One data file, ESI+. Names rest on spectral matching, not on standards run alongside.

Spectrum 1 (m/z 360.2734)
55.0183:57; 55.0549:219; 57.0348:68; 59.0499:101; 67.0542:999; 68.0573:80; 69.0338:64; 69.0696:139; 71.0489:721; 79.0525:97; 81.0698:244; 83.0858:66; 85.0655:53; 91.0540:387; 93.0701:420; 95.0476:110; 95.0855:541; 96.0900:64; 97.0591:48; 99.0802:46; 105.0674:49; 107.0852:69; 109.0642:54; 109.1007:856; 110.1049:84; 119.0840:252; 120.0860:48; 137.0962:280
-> Likely formula C19H34O5 ([M+NH4]+, ion C19H38NO5+). RT = 34.7 min.
Assigned peaks: m/z 137.0962 C9H13O+; m/z 119.0840 C9H11+; m/z 109.1007 C8H13+; m/z 109.0642 C7H9O+; m/z 107.0852 C8H11+; m/z 99.0802 C6H11O+; m/z 95.0855 C7H11+; m/z 95.0476 C6H7O+; m/z 93.0701 C7H9+; m/z 91.0540 C7H7+; m/z 85.0655 C5H9O+; m/z 83.0858 C6H11+; m/z 81.0698 C6H9+; m/z 79.0525 C6H7+; m/z 71.0489 C4H7O+; m/z 69.0696 C5H9+; m/z 69.0338 C4H5O+; m/z 67.0542 C5H7+; m/z 59.0499 C3H7O+; m/z 55.0549 C4H7+; m/z 55.0183 C3H3O+

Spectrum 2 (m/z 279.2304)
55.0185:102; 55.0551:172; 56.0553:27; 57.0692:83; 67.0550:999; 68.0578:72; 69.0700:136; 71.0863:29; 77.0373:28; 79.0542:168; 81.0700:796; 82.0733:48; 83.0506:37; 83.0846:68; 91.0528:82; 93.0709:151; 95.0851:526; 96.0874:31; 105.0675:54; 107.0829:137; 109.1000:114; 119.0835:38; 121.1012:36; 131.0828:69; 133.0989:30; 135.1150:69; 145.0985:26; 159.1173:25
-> Composition C18H31O2+; not identified further. Likely class: Fatty Acyls. RT = 34.8 min.
Assigned peaks: m/z 135.1150 C10H15+ (C8H16O2 lost); m/z 109.1000 C8H13+ (C10H18O2 lost); m/z 95.0851 C7H11+ (C11H20O2 lost); m/z 93.0709 C7H9+ (C11H22O2 lost); m/z 91.0528 C7H7+ (C11H24O2 lost); m/z 83.0846 C6H11+ (C12H20O2 lost); m/z 81.0700 C6H9+ (C12H22O2 lost); m/z 79.0542 C6H7+; m/z 69.0700 C5H9+; m/z 67.0550 C5H7+; m/z 57.0692 C4H9+; m/z 55.0551 C4H7+; m/z 55.0185 C3H3O+

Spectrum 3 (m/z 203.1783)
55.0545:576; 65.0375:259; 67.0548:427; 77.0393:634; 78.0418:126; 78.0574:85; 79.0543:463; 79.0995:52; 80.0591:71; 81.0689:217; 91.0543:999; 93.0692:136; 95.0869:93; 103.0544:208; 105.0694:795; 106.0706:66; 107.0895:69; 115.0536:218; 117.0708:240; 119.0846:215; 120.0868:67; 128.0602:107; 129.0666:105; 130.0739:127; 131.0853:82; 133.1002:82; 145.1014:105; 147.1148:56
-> Composition C15H23+; not identified further. RT = 34.9 min.
Assigned peaks: m/z 147.1148 C11H15+ (C4H8 lost); m/z 119.0846 C9H11+ (C6H12 lost); m/z 117.0708 C9H9+ (C6H14 lost); m/z 105.0694 C8H9+ (C7H14 lost); m/z 103.0544 C8H7+ (C7H16 lost); m/z 93.0692 C7H9+ (C8H14 lost); m/z 91.0543 C7H7+ (C8H16 lost); m/z 81.0689 C6H9+ (C9H14 lost); m/z 79.0543 C6H7+ (C9H16 lost); m/z 77.0393 C6H5+ (C9H18 lost); m/z 67.0548 C5H7+ (C10H16 lost); m/z 65.0375 C5H5+ (C10H18 lost); m/z 55.0545 C4H7+ (C11H16 lost)

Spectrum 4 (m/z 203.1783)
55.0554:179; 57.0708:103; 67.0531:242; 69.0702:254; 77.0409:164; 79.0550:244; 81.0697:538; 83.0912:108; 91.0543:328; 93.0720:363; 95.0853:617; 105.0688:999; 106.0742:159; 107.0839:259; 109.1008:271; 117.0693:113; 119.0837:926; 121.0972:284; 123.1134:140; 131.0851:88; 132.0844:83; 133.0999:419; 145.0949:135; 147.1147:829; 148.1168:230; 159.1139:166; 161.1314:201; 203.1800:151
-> Composition C15H23+; not identified further. RT = 34.9 min.
Assigned peaks: m/z 203.1800 C15H23+ precursor; m/z 161.1314 C12H17+ (C3H6 lost); m/z 147.1147 C11H15+ (C4H8 lost); m/z 119.0837 C9H11+ (C6H12 lost); m/z 117.0693 C9H9+ (C6H14 lost); m/z 109.1008 C8H13+ (C7H10 lost); m/z 107.0839 C8H11+ (C7H12 lost); m/z 105.0688 C8H9+ (C7H14 lost); m/z 95.0853 C7H11+ (C8H12 lost); m/z 91.0543 C7H7+ (C8H16 lost); m/z 81.0697 C6H9+ (C9H14 lost); m/z 79.0550 C6H7+ (C9H16 lost); m/z 69.0702 C5H9+ (C10H14 lost); m/z 67.0531 C5H7+ (C10H16 lost); m/z 57.0708 C4H9+ (C11H14 lost); m/z 55.0554 C4H7+ (C11H16 lost)

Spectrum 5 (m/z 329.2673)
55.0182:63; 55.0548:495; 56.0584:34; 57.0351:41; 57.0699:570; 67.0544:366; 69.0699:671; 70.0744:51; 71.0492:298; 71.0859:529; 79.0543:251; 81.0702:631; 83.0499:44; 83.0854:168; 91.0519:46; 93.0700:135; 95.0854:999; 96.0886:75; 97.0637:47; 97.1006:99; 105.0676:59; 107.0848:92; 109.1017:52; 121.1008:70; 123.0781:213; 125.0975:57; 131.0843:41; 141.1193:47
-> Likely formula C19H36O4 ([M+H]+, ion C19H37O4+). Likely class: Fatty Acyls. RT = 34.7 min.
Assigned peaks: m/z 109.1017 C8H13+; m/z 107.0848 C8H11+; m/z 97.1006 C7H13+; m/z 97.0637 C6H9O+; m/z 95.0854 C7H11+; m/z 93.0700 C7H9+; m/z 83.0854 C6H11+; m/z 83.0499 C5H7O+; m/z 81.0702 C6H9+; m/z 79.0543 C6H7+; m/z 71.0859 C5H11+; m/z 71.0492 C4H7O+; m/z 69.0699 C5H9+; m/z 67.0544 C5H7+; m/z 57.0699 C4H9+; m/z 55.0548 C4H7+; m/z 55.0182 C3H3O+

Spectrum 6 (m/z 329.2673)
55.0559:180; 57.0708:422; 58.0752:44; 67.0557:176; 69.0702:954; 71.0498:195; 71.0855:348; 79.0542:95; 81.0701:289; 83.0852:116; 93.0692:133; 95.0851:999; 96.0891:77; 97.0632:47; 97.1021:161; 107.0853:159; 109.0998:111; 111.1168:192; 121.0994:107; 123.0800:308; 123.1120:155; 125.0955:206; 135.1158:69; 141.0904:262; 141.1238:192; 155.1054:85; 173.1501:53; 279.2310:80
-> Composition C19H37O4+; not identified further. RT = 34.7 min.
Assigned peaks: m/z 279.2310 C18H31O2+ (CH6O2 lost); m/z 155.1054 C9H15O2+ (C10H22O2 lost); m/z 141.0904 C8H13O2+ (C11H24O2 lost); m/z 135.1158 C10H15+ (C9H22O4 lost); m/z 125.0955 C8H13O+; m/z 123.0800 C8H11O+; m/z 111.1168 C8H15+; m/z 109.0998 C8H13+; m/z 107.0853 C8H11+; m/z 97.1021 C7H13+; m/z 97.0632 C6H9O+; m/z 95.0851 C7H11+; m/z 93.0692 C7H9+; m/z 83.0852 C6H11+; m/z 81.0701 C6H9+; m/z 79.0542 C6H7+; m/z 71.0855 C5H11+; m/z 71.0498 C4H7O+; m/z 69.0702 C5H9+; m/z 57.0708 C4H9+

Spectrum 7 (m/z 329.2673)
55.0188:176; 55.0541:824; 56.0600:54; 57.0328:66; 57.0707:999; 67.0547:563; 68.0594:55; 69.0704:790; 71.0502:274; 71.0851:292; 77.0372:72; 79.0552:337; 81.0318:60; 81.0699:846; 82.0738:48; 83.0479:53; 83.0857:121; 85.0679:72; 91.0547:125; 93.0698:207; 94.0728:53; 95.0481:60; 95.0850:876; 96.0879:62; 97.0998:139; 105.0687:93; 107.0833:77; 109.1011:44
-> Likely formula C19H36O4 ([M+H]+, ion C19H37O4+). RT = 34.7 min.
Assigned peaks: m/z 109.1011 C8H13+; m/z 105.0687 C8H9+; m/z 97.0998 C7H13+; m/z 95.0850 C7H11+; m/z 95.0481 C6H7O+; m/z 93.0698 C7H9+; m/z 91.0547 C7H7+; m/z 83.0857 C6H11+; m/z 83.0479 C5H7O+; m/z 81.0699 C6H9+; m/z 81.0318 C5H5O+; m/z 79.0552 C6H7+; m/z 77.0372 C6H5+; m/z 71.0851 C5H11+; m/z 71.0502 C4H7O+; m/z 69.0704 C5H9+; m/z 67.0547 C5H7+; m/z 57.0707 C4H9+; m/z 57.0328 C3H5O+; m/z 55.0541 C4H7+; m/z 55.0188 C3H3O+

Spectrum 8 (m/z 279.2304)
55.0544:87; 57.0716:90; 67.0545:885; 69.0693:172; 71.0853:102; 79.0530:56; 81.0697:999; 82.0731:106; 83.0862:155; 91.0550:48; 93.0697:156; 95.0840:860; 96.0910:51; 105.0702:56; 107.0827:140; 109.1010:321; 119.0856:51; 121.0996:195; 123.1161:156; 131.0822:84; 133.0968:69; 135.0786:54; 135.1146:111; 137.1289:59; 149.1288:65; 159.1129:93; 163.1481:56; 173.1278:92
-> Composition C18H31O2+; not identified further. Likely class: Fatty Acyls. RT = 34.7 min.
Assigned peaks: m/z 163.1481 C12H19+ (C6H12O2 lost); m/z 135.1146 C10H15+ (C8H16O2 lost); m/z 135.0786 C9H11O+ (C9H20O lost); m/z 123.1161 C9H15+ (C9H16O2 lost); m/z 119.0856 C9H11+ (C9H20O2 lost); m/z 109.1010 C8H13+ (C10H18O2 lost); m/z 105.0702 C8H9+ (C10H22O2 lost); m/z 95.0840 C7H11+ (C11H20O2 lost); m/z 93.0697 C7H9+ (C11H22O2 lost); m/z 91.0550 C7H7+ (C11H24O2 lost); m/z 83.0862 C6H11+ (C12H20O2 lost); m/z 81.0697 C6H9+ (C12H22O2 lost); m/z 79.0530 C6H7+; m/z 71.0853 C5H11+; m/z 69.0693 C5H9+; m/z 67.0545 C5H7+; m/z 55.0544 C4H7+

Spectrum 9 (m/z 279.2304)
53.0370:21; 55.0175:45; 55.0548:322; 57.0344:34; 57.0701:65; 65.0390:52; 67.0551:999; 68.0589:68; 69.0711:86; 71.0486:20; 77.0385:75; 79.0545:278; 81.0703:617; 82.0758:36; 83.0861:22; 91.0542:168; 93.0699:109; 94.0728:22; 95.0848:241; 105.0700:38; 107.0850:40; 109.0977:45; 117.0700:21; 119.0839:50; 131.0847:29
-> C18H30O2, [M+H]+: FA 18:3 or an isomer (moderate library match). Double-bond position and branching are not determined. Class: fatty acid. RT = 34.8 min.
Assigned peaks: m/z 95.0848 C7H11+ (C11H20O2 lost); m/z 93.0699 C7H9+ (C11H22O2 lost); m/z 81.0703 C6H9+ (C12H22O2 lost); m/z 79.0545 C6H7+; m/z 69.0711 C5H9+; m/z 67.0551 C5H7+; m/z 65.0390 C5H5+; m/z 55.0548 C4H7+

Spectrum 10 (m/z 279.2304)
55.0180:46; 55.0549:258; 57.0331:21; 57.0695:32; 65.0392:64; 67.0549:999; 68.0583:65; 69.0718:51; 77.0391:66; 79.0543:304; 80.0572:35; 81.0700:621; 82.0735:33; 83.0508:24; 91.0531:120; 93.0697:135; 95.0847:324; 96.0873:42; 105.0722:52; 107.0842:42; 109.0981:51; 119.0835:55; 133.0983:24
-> Composition C18H31O2+; not identified further. Likely class: Fatty Acyls. RT = 34.6 min.
Assigned peaks: m/z 119.0835 C9H11+ (C9H20O2 lost); m/z 107.0842 C8H11+ (C10H20O2 lost); m/z 95.0847 C7H11+ (C11H20O2 lost); m/z 93.0697 C7H9+ (C11H22O2 lost); m/z 91.0531 C7H7+ (C11H24O2 lost); m/z 81.0700 C6H9+ (C12H22O2 lost); m/z 79.0543 C6H7+; m/z 77.0391 C6H5+; m/z 67.0549 C5H7+; m/z 65.0392 C5H5+; m/z 55.0549 C4H7+; m/z 55.0180 C3H3O+

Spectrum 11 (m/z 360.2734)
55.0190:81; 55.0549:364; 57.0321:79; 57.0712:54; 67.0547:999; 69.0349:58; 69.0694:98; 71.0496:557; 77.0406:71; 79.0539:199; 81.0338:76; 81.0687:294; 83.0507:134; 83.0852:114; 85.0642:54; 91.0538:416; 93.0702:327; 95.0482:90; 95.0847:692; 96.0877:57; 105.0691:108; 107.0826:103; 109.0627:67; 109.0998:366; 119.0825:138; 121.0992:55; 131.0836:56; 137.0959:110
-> Likely formula C19H34O5 ([M+NH4]+, ion C19H38NO5+). RT = 34.7 min.
Assigned peaks: m/z 137.0959 C9H13O+; m/z 109.0998 C8H13+; m/z 109.0627 C7H9O+; m/z 105.0691 C8H9+; m/z 95.0847 C7H11+; m/z 95.0482 C6H7O+; m/z 93.0702 C7H9+; m/z 91.0538 C7H7+; m/z 85.0642 C5H9O+; m/z 83.0852 C6H11+; m/z 81.0687 C6H9+; m/z 81.0338 C5H5O+; m/z 79.0539 C6H7+; m/z 71.0496 C4H7O+; m/z 69.0694 C5H9+; m/z 67.0547 C5H7+; m/z 57.0321 C3H5O+; m/z 55.0549 C4H7+; m/z 55.0190 C3H3O+

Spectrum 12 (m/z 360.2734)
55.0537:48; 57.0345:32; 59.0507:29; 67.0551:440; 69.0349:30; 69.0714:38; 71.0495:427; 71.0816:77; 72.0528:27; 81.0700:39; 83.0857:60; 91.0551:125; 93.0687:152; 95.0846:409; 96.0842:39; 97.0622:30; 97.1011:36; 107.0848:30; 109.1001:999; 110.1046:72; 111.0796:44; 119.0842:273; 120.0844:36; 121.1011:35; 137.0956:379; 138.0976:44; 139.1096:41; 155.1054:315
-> Likely formula C19H34O5 ([M+NH4]+, ion C19H38NO5+). RT = 34.6 min.
Assigned peaks: m/z 155.1054 C9H15O2+; m/z 139.1096 C9H15O+; m/z 137.0956 C9H13O+; m/z 119.0842 C9H11+; m/z 111.0796 C7H11O+; m/z 109.1001 C8H13+; m/z 95.0846 C7H11+; m/z 93.0687 C7H9+; m/z 91.0551 C7H7+; m/z 83.0857 C6H11+; m/z 71.0495 C4H7O+; m/z 67.0551 C5H7+; m/z 55.0537 C4H7+

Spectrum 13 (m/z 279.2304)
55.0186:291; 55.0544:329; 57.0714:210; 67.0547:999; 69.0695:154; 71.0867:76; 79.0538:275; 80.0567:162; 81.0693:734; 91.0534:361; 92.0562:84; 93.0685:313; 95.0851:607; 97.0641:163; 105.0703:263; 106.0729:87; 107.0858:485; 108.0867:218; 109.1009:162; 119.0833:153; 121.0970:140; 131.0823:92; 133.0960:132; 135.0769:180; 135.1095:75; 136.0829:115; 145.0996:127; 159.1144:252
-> Ion formula probably C18H31O2+. RT = 34.9 min.
Assigned peaks: m/z 109.1009 C8H13+ (C10H18O2 lost); m/z 107.0858 C8H11+ (C10H20O2 lost); m/z 105.0703 C8H9+ (C10H22O2 lost); m/z 97.0641 C6H9O+ (C12H22O lost); m/z 95.0851 C7H11+ (C11H20O2 lost); m/z 93.0685 C7H9+ (C11H22O2 lost); m/z 91.0534 C7H7+ (C11H24O2 lost); m/z 81.0693 C6H9+ (C12H22O2 lost); m/z 79.0538 C6H7+; m/z 71.0867 C5H11+; m/z 69.0695 C5H9+; m/z 67.0547 C5H7+; m/z 55.0544 C4H7+; m/z 55.0186 C3H3O+

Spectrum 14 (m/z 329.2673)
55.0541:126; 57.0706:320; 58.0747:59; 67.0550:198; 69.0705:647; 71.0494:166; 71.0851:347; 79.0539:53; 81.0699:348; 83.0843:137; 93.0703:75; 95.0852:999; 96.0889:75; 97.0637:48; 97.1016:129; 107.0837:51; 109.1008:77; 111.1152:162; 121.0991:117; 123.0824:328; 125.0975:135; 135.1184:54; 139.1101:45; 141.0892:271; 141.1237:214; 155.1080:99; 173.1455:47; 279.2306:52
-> Composition C19H37O4+; not identified further. RT = 34.7 min.
Assigned peaks: m/z 279.2306 C18H31O2+ (CH6O2 lost); m/z 141.0892 C8H13O2+ (C11H24O2 lost); m/z 139.1101 C9H15O+ (C10H22O3 lost); m/z 111.1152 C8H15+; m/z 109.1008 C8H13+; m/z 107.0837 C8H11+; m/z 97.1016 C7H13+; m/z 97.0637 C6H9O+; m/z 95.0852 C7H11+; m/z 93.0703 C7H9+; m/z 83.0843 C6H11+; m/z 81.0699 C6H9+; m/z 79.0539 C6H7+; m/z 71.0851 C5H11+; m/z 71.0494 C4H7O+; m/z 69.0705 C5H9+; m/z 67.0550 C5H7+; m/z 57.0706 C4H9+; m/z 55.0541 C4H7+

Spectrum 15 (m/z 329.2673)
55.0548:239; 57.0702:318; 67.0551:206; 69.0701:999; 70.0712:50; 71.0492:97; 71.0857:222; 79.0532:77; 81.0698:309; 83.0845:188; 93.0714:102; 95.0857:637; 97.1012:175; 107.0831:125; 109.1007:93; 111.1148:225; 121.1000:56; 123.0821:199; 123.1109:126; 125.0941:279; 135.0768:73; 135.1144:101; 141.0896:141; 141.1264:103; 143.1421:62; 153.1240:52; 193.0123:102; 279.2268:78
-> Composition C19H37O4+; not identified further. RT = 34.8 min.
Assigned peaks: m/z 143.1421 C9H19O+ (C10H18O3 lost); m/z 141.1264 C9H17O+ (C10H20O3 lost); m/z 141.0896 C8H13O2+ (C11H24O2 lost); m/z 125.0941 C8H13O+; m/z 111.1148 C8H15+; m/z 109.1007 C8H13+; m/z 97.1012 C7H13+; m/z 95.0857 C7H11+; m/z 83.0845 C6H11+; m/z 81.0698 C6H9+; m/z 79.0532 C6H7+; m/z 71.0857 C5H11+; m/z 71.0492 C4H7O+; m/z 69.0701 C5H9+; m/z 67.0551 C5H7+; m/z 57.0702 C4H9+; m/z 55.0548 C4H7+

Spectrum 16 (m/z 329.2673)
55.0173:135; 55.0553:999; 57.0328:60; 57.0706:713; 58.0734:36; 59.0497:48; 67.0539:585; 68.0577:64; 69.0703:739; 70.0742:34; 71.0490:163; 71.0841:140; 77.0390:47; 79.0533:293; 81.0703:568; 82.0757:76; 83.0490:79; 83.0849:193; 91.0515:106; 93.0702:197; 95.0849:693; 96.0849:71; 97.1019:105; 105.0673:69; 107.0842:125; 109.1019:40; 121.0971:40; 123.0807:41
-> Likely formula C19H36O4 ([M+H]+, ion C19H37O4+). RT = 34.7 min.
Assigned peaks: m/z 123.0807 C8H11O+; m/z 107.0842 C8H11+; m/z 97.1019 C7H13+; m/z 95.0849 C7H11+; m/z 93.0702 C7H9+; m/z 83.0849 C6H11+; m/z 83.0490 C5H7O+; m/z 81.0703 C6H9+; m/z 79.0533 C6H7+; m/z 77.0390 C6H5+; m/z 71.0841 C5H11+; m/z 71.0490 C4H7O+; m/z 69.0703 C5H9+; m/z 67.0539 C5H7+; m/z 59.0497 C3H7O+; m/z 57.0706 C4H9+; m/z 57.0328 C3H5O+; m/z 55.0553 C4H7+; m/z 55.0173 C3H3O+

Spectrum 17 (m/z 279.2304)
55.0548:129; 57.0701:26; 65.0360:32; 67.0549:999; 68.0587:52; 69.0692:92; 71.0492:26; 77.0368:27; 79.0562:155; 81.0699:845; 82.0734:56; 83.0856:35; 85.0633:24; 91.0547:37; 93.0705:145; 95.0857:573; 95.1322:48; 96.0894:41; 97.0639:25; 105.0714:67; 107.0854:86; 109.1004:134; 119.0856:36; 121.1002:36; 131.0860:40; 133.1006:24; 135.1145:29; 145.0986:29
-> Composition C18H31O2+; not identified further. Likely class: Fatty Acyls. RT = 34.6 min.
Assigned peaks: m/z 109.1004 C8H13+ (C10H18O2 lost); m/z 107.0854 C8H11+ (C10H20O2 lost); m/z 95.0857 C7H11+ (C11H20O2 lost); m/z 93.0705 C7H9+ (C11H22O2 lost); m/z 81.0699 C6H9+ (C12H22O2 lost); m/z 69.0692 C5H9+; m/z 67.0549 C5H7+; m/z 55.0548 C4H7+

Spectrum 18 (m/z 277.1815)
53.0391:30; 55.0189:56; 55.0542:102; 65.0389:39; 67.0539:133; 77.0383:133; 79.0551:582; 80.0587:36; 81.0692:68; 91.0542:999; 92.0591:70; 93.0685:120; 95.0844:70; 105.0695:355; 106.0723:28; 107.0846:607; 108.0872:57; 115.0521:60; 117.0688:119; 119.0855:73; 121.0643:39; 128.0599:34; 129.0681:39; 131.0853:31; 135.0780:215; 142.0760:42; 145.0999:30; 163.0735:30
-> Best formula C14H25FO4 as [M+H]+; not identified further. RT = 34.9 min.
Assigned peaks: m/z 117.0688 C9H9+ (C5H17FO4 lost); m/z 115.0521 C9H7+ (C5H19FO4 lost); m/z 95.0844 C7H11+ (C7H15FO4 lost); m/z 93.0685 C7H9+ (C7H17FO4 lost); m/z 81.0692 C6H9+ (C8H17FO4 lost); m/z 67.0539 C5H7+; m/z 55.0542 C4H7+; m/z 55.0189 C3H3O+

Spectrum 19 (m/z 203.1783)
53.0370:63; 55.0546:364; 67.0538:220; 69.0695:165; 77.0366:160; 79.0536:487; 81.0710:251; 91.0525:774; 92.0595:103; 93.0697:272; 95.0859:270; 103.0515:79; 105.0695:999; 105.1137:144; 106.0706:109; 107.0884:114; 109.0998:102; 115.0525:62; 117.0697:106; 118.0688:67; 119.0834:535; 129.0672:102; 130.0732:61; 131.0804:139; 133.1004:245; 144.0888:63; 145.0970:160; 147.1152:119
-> Composition C15H23+; not identified further. RT = 34.9 min.
Assigned peaks: m/z 147.1152 C11H15+ (C4H8 lost); m/z 117.0697 C9H9+ (C6H14 lost); m/z 109.0998 C8H13+ (C7H10 lost); m/z 105.0695 C8H9+ (C7H14 lost); m/z 95.0859 C7H11+ (C8H12 lost); m/z 93.0697 C7H9+ (C8H14 lost); m/z 91.0525 C7H7+ (C8H16 lost); m/z 81.0710 C6H9+ (C9H14 lost); m/z 79.0536 C6H7+ (C9H16 lost); m/z 69.0695 C5H9+ (C10H14 lost); m/z 67.0538 C5H7+ (C10H16 lost); m/z 55.0546 C4H7+ (C11H16 lost); m/z 53.0370 C4H5+ (C11H18 lost)

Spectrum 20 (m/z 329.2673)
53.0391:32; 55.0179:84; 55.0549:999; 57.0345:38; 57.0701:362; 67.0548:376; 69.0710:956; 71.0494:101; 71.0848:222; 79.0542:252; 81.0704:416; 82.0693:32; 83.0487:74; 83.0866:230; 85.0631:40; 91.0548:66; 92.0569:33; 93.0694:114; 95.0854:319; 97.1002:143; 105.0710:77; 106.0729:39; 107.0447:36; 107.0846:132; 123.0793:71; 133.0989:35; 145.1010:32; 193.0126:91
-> Likely formula C19H36O4 ([M+H]+, ion C19H37O4+). RT = 34.8 min.
Assigned peaks: m/z 123.0793 C8H11O+; m/z 107.0846 C8H11+; m/z 97.1002 C7H13+; m/z 95.0854 C7H11+; m/z 93.0694 C7H9+; m/z 91.0548 C7H7+; m/z 83.0866 C6H11+; m/z 83.0487 C5H7O+; m/z 81.0704 C6H9+; m/z 79.0542 C6H7+; m/z 71.0848 C5H11+; m/z 71.0494 C4H7O+; m/z 69.0710 C5H9+; m/z 67.0548 C5H7+; m/z 57.0701 C4H9+; m/z 55.0549 C4H7+; m/z 55.0179 C3H3O+

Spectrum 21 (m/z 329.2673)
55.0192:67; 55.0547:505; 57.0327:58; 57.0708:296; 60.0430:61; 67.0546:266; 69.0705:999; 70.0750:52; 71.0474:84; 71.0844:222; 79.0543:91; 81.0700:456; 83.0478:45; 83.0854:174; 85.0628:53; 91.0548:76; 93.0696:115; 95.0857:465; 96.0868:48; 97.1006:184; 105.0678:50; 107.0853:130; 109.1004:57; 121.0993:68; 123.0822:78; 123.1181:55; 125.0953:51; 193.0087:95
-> Likely formula C19H36O4 ([M+H]+, ion C19H37O4+). RT = 34.8 min.
Assigned peaks: m/z 125.0953 C8H13O+; m/z 109.1004 C8H13+; m/z 107.0853 C8H11+; m/z 105.0678 C8H9+; m/z 97.1006 C7H13+; m/z 95.0857 C7H11+; m/z 93.0696 C7H9+; m/z 91.0548 C7H7+; m/z 85.0628 C5H9O+; m/z 83.0854 C6H11+; m/z 83.0478 C5H7O+; m/z 81.0700 C6H9+; m/z 79.0543 C6H7+; m/z 71.0844 C5H11+; m/z 71.0474 C4H7O+; m/z 69.0705 C5H9+; m/z 67.0546 C5H7+; m/z 57.0708 C4H9+; m/z 57.0327 C3H5O+; m/z 55.0547 C4H7+

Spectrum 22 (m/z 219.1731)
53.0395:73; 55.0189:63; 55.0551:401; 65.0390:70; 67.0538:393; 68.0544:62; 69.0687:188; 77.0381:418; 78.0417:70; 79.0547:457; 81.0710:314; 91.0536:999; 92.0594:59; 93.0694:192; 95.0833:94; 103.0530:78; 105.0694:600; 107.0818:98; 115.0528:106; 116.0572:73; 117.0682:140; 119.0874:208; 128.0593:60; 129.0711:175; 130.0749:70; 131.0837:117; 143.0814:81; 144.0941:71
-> Composition C15H23O+; not identified further. Likely class: Prenol lipids. RT = 34.8 min.
Assigned peaks: m/z 117.0682 C9H9+ (C6H14O lost); m/z 115.0528 C9H7+ (C6H16O lost); m/z 105.0694 C8H9+ (C7H14O lost); m/z 103.0530 C8H7+ (C7H16O lost); m/z 93.0694 C7H9+ (C8H14O lost); m/z 91.0536 C7H7+ (C8H16O lost); m/z 81.0710 C6H9+ (C9H14O lost); m/z 79.0547 C6H7+ (C9H16O lost); m/z 77.0381 C6H5+ (C9H18O lost); m/z 69.0687 C5H9+ (C10H14O lost); m/z 67.0538 C5H7+ (C10H16O lost); m/z 65.0390 C5H5+ (C10H18O lost); m/z 55.0551 C4H7+ (C11H16O lost); m/z 55.0189 C3H3O+ (C12H20 lost); m/z 53.0395 C4H5+ (C11H18O lost)

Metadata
Species: Sarcandra hainanensis
Mass spectrometer: 6520B Q-TOF LC/MS
Study design: UPLC-MS/MS profiling of a Sarcandra hainanensis plant extract to discover lindenane sesquiterpenoids. Runs differ only by the precursor m/z range acquired; there is no comparison between experimental groups.
Material: plant extract
Dataset: UPLC-MS/MS data of Sarcandra hainanensis extract
Repository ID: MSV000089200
